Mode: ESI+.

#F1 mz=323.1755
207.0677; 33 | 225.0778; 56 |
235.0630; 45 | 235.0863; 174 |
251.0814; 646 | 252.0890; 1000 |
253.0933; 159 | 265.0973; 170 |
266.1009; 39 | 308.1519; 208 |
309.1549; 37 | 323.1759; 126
Composition C20H23N2O2+; not identified further. Likely class: Anthracenes. (p = 1.00). Retention time: 8.0 min.
Peak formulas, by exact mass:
- 323.1759 precursor
- 308.1519 C19H20N2O2+•
- 265.0973 C16H13N2O2+ loss of C4H10
- 252.0890 C15H12N2O2+•
- 251.0814 C15H11N2O2+ loss of C5H12
- 235.0863 C15H11N2O+ loss of C5H12O

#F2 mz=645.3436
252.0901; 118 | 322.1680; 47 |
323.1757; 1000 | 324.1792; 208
Composition C40H45N4O4+; not identified further. Likely class: Anthracenes. (p = 1.00). Retention time: 8.1 min.
Peak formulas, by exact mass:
- 323.1757 C20H23N2O2+
- 252.0901 C15H12N2O2+•

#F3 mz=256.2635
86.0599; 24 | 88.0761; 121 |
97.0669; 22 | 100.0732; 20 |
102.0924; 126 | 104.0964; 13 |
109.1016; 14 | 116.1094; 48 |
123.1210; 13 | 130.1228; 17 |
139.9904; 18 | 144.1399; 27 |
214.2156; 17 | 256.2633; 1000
C16H34NO+; most likely C16H33NO as [M+H]+. No structure assigned. (p = 0.94). Retention time: 8.2 min.
Peak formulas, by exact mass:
- 256.2633 precursor
- 130.1228 C7H16NO+
- 109.1016 C8H13+
- 102.0924 C5H12NO+
- 88.0761 C4H10NO+
- 86.0599 C4H8NO+

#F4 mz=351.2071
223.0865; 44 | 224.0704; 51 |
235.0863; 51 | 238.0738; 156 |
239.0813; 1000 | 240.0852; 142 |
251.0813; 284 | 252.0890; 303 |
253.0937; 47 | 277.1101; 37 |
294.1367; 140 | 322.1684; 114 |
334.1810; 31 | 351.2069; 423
Composition C22H27N2O2+; not identified further. Likely class: Anthracenes. (p = 1.00). Retention time: 8.4 min.
Peak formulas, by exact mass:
- 351.2069 precursor
- 322.1684 C20H22N2O2+•
- 294.1367 C18H18N2O2+•
- 252.0890 C15H12N2O2+•
- 251.0813 C15H11N2O2+
- 239.0813 C14H11N2O2+
- 238.0738 C14H10N2O2+•
- 235.0863 C15H11N2O+
- 224.0704 C14H10NO2+
- 223.0865 C14H11N2O+

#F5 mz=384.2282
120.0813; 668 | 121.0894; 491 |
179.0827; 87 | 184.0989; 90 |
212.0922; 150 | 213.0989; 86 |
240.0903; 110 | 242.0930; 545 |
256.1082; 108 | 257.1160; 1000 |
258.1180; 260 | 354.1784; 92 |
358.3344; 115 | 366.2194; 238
Formula only (level 4): C22H29N3O3, [M+H]+. Retention time: 8.5 min.
Peak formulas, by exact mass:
- 366.2194 C22H28N3O2+ loss of H2O
- 257.1160 C14H15N3O2+•
- 256.1082 C14H14N3O2+
- 242.0930 C13H12N3O2+
- 240.0903 C14H12N2O2+•
- 179.0827 C9H11N2O2+
- 121.0894 C8H11N+•
- 120.0813 C8H10N+

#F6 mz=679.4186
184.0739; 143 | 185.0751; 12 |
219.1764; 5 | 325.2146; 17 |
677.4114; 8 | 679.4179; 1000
Unknown. Retention time: 8.5 min.

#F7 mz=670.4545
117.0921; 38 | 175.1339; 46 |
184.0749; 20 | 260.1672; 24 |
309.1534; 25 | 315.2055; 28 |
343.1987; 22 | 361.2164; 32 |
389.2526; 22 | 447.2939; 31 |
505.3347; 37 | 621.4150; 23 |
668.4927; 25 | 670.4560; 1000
No annotation. Retention time: 9.0 min.

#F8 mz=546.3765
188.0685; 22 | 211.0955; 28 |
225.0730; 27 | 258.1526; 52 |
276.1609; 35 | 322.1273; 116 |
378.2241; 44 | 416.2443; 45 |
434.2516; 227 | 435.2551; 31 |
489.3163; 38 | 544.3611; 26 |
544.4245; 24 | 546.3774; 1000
Not annotated. Retention time: 9.0 min.

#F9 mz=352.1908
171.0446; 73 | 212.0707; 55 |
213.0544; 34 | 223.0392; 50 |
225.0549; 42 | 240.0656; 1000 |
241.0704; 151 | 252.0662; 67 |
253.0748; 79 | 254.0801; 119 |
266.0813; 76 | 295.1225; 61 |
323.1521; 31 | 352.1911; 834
Composition C22H26NO3+; not identified further. (p = 0.99). Retention time: 9.0 min.
Peak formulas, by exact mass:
- 352.1911 precursor
- 266.0813 C16H12NO3+ loss of C6H14
- 252.0662 C15H10NO3+
- 240.0656 C14H10NO3+
- 225.0549 C14H9O3+
- 212.0707 C13H10NO2+
- 171.0446 C11H7O2+

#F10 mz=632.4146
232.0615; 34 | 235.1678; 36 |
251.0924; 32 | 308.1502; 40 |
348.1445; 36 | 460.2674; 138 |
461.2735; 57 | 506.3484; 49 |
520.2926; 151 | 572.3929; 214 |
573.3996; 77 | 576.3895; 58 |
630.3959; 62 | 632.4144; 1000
Not annotated. Retention time: 9.0 min.

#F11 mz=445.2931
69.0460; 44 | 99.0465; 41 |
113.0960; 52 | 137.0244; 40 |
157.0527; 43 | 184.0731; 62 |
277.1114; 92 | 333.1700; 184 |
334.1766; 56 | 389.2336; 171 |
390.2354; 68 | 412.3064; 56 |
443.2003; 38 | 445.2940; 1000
No confident match or formula. Retention time: 9.0 min.

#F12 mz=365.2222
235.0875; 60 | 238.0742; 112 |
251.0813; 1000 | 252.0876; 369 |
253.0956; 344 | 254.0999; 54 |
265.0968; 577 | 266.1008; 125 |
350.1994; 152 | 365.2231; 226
C23H29N2O2+; most likely C23H28N2O2 as [M+H]+. No structure assigned. Likely class: Anthracenes. (p = 0.98). Retention time: 9.1 min.
Peak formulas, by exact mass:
- 365.2231 precursor
- 350.1994 C22H26N2O2+•
- 265.0968 C16H13N2O2+
- 251.0813 C15H11N2O2+
- 238.0742 C14H10N2O2+•
- 235.0875 C15H11N2O+
Ranked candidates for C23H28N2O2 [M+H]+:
- 1-(methylamino)-4-(octylamino)anthracene-9,10-dione, CCCCCCCCNc1ccc(NC)c2c1C(=O)c1ccccc1C2=O: 0.47
- 1-(2-ethylhexylamino)-4-(methylamino)anthracene-9,10-dione, CCCCC(CC)CNc1ccc(NC)c2c1C(=O)c1ccccc1C2=O: 0.18
- none of these: 0.35

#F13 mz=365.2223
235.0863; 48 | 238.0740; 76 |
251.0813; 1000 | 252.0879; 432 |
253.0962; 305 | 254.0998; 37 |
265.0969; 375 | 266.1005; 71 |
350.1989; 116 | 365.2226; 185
C23H29N2O2+; most likely C23H28N2O2 as [M+H]+. No structure assigned. Likely class: Anthracenes. (p = 0.98). Retention time: 9.1 min.
Peak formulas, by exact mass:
- 365.2226 precursor
- 350.1989 C22H26N2O2+•
- 265.0969 C16H13N2O2+
- 251.0813 C15H11N2O2+
- 235.0863 C15H11N2O+
Ranked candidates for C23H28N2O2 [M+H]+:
- 1-(methylamino)-4-(octylamino)anthracene-9,10-dione, CCCCCCCCNc1ccc(NC)c2c1C(=O)c1ccccc1C2=O: 0.47
- 1-(2-ethylhexylamino)-4-(methylamino)anthracene-9,10-dione, CCCCC(CC)CNc1ccc(NC)c2c1C(=O)c1ccccc1C2=O: 0.18
- none of these: 0.35

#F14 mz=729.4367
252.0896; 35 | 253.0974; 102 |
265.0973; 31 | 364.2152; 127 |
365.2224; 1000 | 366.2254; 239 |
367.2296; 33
Composition C46H57N4O4+; not identified further. Likely class: Anthracenes. (p = 0.98). Retention time: 9.1 min.
Peak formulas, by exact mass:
- 365.2224 C23H29N2O2+
- 364.2152 C23H28N2O2+•
- 253.0974 C15H13N2O2+

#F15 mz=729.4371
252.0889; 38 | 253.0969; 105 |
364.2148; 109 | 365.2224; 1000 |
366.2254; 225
Composition C46H57N4O4+; not identified further. Likely class: Anthracenes. (p = 0.98). Retention time: 9.1 min.
Peak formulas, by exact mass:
- 365.2224 C23H29N2O2+
- 364.2148 C23H28N2O2+•
- 253.0969 C15H13N2O2+

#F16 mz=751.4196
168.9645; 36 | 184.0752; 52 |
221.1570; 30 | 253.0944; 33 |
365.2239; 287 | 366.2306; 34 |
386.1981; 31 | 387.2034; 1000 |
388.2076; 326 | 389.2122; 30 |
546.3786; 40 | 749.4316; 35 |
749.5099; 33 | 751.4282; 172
Composition C46H56N4NaO4+; not identified further. This ion alone may not settle the call. (p = 0.96). Retention time: 9.2 min.
Peak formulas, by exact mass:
- 751.4282 precursor
- 387.2034 C20H27N4O4+

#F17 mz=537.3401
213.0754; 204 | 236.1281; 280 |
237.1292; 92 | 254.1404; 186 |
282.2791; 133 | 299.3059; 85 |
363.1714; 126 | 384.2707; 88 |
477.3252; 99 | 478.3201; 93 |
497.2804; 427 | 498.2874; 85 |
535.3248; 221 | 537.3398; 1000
No annotation. Retention time: 9.3 min.

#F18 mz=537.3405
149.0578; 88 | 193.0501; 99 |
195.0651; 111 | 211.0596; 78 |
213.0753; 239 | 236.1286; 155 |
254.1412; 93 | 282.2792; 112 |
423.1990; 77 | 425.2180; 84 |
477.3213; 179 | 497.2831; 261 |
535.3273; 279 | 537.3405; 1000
Unknown. Retention time: 9.3 min.

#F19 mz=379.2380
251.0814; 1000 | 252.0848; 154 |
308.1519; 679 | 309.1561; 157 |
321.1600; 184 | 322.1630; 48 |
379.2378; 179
Composition C24H31N2O2+; not identified further. Likely class: Anthracenes. (p = 1.00). Retention time: 9.5 min.
Peak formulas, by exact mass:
- 379.2378 precursor
- 321.1600 C20H21N2O2+ loss of C4H10
- 308.1519 C19H20N2O2+•
- 251.0814 C15H11N2O2+

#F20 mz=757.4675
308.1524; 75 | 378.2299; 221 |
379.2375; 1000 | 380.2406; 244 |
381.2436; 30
Composition C48H61N4O4+; not identified further. (p = 0.97). Retention time: 9.6 min.
Peak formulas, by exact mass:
- 379.2375 C24H31N2O2+
- 378.2299 C24H30N2O2+•

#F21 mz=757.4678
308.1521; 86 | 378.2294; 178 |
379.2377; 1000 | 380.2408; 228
Composition C48H61N4O4+; not identified further. Likely class: Anthracenes. (p = 0.97). Retention time: 9.6 min.
Peak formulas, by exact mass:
- 379.2377 C24H31N2O2+

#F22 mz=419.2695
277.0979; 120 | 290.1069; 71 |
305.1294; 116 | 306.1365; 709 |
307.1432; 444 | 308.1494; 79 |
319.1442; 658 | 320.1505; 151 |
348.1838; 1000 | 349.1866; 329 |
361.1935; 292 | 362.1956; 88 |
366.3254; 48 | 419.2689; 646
C27H35N2O2+; most likely C27H34N2O2 as [M+H]+. No structure assigned. (p = 0.98). Retention time: 9.8 min.
Peak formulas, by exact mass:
- 419.2689 precursor
- 361.1935 C23H25N2O2+ loss of C4H10
- 348.1838 C22H24N2O2+•
- 319.1442 C20H19N2O2+
- 306.1365 C19H18N2O2+•
- 305.1294 C19H17N2O2+
- 277.0979 C17H13N2O2+

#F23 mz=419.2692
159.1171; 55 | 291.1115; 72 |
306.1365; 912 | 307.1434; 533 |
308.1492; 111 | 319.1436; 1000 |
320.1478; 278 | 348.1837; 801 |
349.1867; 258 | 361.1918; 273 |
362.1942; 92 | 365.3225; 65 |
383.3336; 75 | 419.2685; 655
C27H35N2O2+; most likely C27H34N2O2 as [M+H]+. No structure assigned. (p = 0.98). Retention time: 9.8 min.
Peak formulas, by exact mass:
- 419.2685 precursor
- 361.1918 C23H25N2O2+ loss of C4H10
- 348.1837 C22H24N2O2+•
- 319.1436 C20H19N2O2+
- 306.1365 C19H18N2O2+•
- 159.1171 C12H15+

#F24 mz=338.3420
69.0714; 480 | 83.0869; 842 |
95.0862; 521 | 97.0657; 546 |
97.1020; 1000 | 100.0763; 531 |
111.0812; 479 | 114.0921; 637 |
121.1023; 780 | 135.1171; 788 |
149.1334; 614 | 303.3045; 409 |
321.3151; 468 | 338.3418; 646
Composition C22H44NO+; not identified further. Likely class: Fatty Acyls. (p = 1.00). Retention time: 10.0 min.
Peak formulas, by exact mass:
- 338.3418 precursor
- 321.3151 C22H41O+ loss of NH3
- 303.3045 C22H39+ loss of H2O + NH3
- 149.1334 C11H17+
- 135.1171 C10H15+
- 121.1023 C9H13+
- 114.0921 C6H12NO+
- 111.0812 C7H11O+
- 100.0763 C5H10NO+
- 97.1020 C7H13+
- 97.0657 C6H9O+
- 95.0862 C7H11+

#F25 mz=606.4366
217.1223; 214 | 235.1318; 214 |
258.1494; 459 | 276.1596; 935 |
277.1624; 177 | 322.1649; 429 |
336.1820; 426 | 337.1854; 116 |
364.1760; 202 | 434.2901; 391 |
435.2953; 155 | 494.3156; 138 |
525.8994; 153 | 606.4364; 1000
Unknown. Retention time: 10.0 min.

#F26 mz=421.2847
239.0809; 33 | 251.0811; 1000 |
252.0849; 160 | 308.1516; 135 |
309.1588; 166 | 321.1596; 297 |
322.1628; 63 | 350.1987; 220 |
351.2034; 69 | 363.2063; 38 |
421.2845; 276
C27H37N2O2+; most likely C27H36N2O2 as [M+H]+. No structure assigned. Likely class: Anthracenes. (p = 1.00). Retention time: 10.3 min.
Peak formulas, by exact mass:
- 421.2845 precursor
- 350.1987 C22H26N2O2+•
- 321.1596 C20H21N2O2+
- 308.1516 C19H20N2O2+•
- 251.0811 C15H11N2O2+
Ranked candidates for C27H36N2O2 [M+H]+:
- 1-(2-ethylhexylamino)-4-(pentylamino)anthracene-9,10-dione, CCCCCNc1ccc(NCC(CC)CCCC)c2c1C(=O)c1ccccc1C2=O: 0.10
- CCCCCCCCNc1ccc(NCCCCC)c2c1C(=O)c1ccccc1C2=O (in silico): 0.09
- CCCCC(CC)CNc1ccc(NCCC(C)C)c2c1C(=O)c1ccccc1C2=O: 0.09
- none of these: 0.72

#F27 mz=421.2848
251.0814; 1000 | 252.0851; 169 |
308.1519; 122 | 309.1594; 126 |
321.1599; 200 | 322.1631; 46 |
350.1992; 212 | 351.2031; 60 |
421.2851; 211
C27H37N2O2+; most likely C27H36N2O2 as [M+H]+. No structure assigned. (p = 1.00). Retention time: 10.3 min.
Peak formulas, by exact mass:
- 421.2851 precursor
- 350.1992 C22H26N2O2+•
- 321.1599 C20H21N2O2+
- 309.1594 C19H21N2O2+
- 308.1519 C19H20N2O2+•
- 251.0814 C15H11N2O2+
Ranked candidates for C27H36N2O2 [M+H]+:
- 1-(2-ethylhexylamino)-4-(pentylamino)anthracene-9,10-dione, CCCCCNc1ccc(NCC(CC)CCCC)c2c1C(=O)c1ccccc1C2=O: 0.10
- CCCCCCCCNc1ccc(NCCCCC)c2c1C(=O)c1ccccc1C2=O (in silico): 0.09
- CCCCC(CC)CNc1ccc(NCCC(C)C)c2c1C(=O)c1ccccc1C2=O: 0.09
- none of these: 0.72

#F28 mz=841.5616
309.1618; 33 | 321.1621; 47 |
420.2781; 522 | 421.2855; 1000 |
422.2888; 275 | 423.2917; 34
Composition C54H73N4O4+; not identified further. Likely class: Anthracenes. (p = 0.97). Retention time: 10.3 min.
Peak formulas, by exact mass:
- 421.2855 C27H37N2O2+
- 420.2781 C27H36N2O2+•
- 321.1621 C20H21N2O2+

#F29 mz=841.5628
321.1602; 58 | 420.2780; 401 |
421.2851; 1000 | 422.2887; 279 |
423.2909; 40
Composition C54H73N4O4+; not identified further. Likely class: Anthracenes. (p = 0.97). Retention time: 10.3 min.
Peak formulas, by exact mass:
- 421.2851 C27H37N2O2+
- 420.2780 C27H36N2O2+•
- 321.1602 C20H21N2O2+

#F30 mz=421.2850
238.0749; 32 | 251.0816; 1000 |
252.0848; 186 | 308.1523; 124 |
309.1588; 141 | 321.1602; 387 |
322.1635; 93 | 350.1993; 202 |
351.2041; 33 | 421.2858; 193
C27H37N2O2+; most likely C27H36N2O2 as [M+H]+. No structure assigned. Likely class: Anthracenes. (p = 0.99). Retention time: 10.6 min.
Peak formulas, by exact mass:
- 421.2858 precursor
- 350.1993 C22H26N2O2+•
- 321.1602 C20H21N2O2+
- 308.1523 C19H20N2O2+•
- 251.0816 C15H11N2O2+
Ranked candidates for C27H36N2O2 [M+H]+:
- 1-(2-ethylhexylamino)-4-(pentylamino)anthracene-9,10-dione, CCCCCNc1ccc(NCC(CC)CCCC)c2c1C(=O)c1ccccc1C2=O: 0.10
- CCCCCCCCNc1ccc(NCCCCC)c2c1C(=O)c1ccccc1C2=O (in silico): 0.09
- CCCCC(CC)CNc1ccc(NCCC(C)C)c2c1C(=O)c1ccccc1C2=O: 0.09
- none of these: 0.72

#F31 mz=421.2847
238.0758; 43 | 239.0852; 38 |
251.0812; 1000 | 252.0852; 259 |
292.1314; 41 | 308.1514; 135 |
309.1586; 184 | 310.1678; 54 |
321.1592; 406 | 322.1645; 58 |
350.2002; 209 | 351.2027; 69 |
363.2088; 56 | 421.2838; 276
C27H37N2O2+; most likely C27H36N2O2 as [M+H]+. No structure assigned. Likely class: Anthracenes. (p = 0.98). Retention time: 10.6 min.
Peak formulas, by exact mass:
- 421.2838 precursor
- 363.2088 C23H27N2O2+ loss of C4H10
- 350.2002 C22H26N2O2+•
- 321.1592 C20H21N2O2+
- 308.1514 C19H20N2O2+•
- 251.0812 C15H11N2O2+
Ranked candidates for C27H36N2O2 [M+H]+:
- 1-(2-ethylhexylamino)-4-(pentylamino)anthracene-9,10-dione, CCCCCNc1ccc(NCC(CC)CCCC)c2c1C(=O)c1ccccc1C2=O: 0.10
- CCCCCCCCNc1ccc(NCCCCC)c2c1C(=O)c1ccccc1C2=O (in silico): 0.09
- CCCCC(CC)CNc1ccc(NCCC(C)C)c2c1C(=O)c1ccccc1C2=O: 0.09
- none of these: 0.72

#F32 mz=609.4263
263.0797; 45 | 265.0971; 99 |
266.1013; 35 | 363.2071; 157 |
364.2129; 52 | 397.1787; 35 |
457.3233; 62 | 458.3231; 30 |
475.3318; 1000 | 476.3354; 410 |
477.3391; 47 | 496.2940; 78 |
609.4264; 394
C37H57N2O5+; most likely C37H56N2O5 as [M+H]+. No structure assigned. Likely class: Anthracenes. (p = 0.92). Retention time: 10.7 min.
Peak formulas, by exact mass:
- 609.4264 precursor
- 475.3318 C31H43N2O2+
- 363.2071 C23H27N2O2+
- 265.0971 C16H13N2O2+

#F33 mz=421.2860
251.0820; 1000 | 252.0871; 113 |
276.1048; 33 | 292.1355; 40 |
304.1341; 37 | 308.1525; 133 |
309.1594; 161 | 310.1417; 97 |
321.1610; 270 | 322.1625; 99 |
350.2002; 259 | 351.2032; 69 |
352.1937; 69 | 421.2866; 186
C27H37N2O2+; most likely C27H36N2O2 as [M+H]+. No structure assigned. Likely class: Anthracenes. (p = 0.97). Retention time: 10.9 min.
Peak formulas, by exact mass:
- 421.2866 precursor
- 350.2002 C22H26N2O2+•
- 321.1610 C20H21N2O2+
- 309.1594 C19H21N2O2+
- 308.1525 C19H20N2O2+•
- 251.0820 C15H11N2O2+
Ranked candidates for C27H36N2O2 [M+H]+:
- 1-(2-ethylhexylamino)-4-(pentylamino)anthracene-9,10-dione, CCCCCNc1ccc(NCC(CC)CCCC)c2c1C(=O)c1ccccc1C2=O: 0.10
- CCCCCCCCNc1ccc(NCCCCC)c2c1C(=O)c1ccccc1C2=O (in silico): 0.09
- CCCCC(CC)CNc1ccc(NCCC(C)C)c2c1C(=O)c1ccccc1C2=O: 0.09
- none of these: 0.72

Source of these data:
MS platform: impact
Run type: medium control
Medium: Romling artificial sputum medium
Setting: static 24-well plate, 37 C
Time: 72 h
Study: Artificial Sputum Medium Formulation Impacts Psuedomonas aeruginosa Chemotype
Tags: artificial sputum medium, ASM, Biofilm
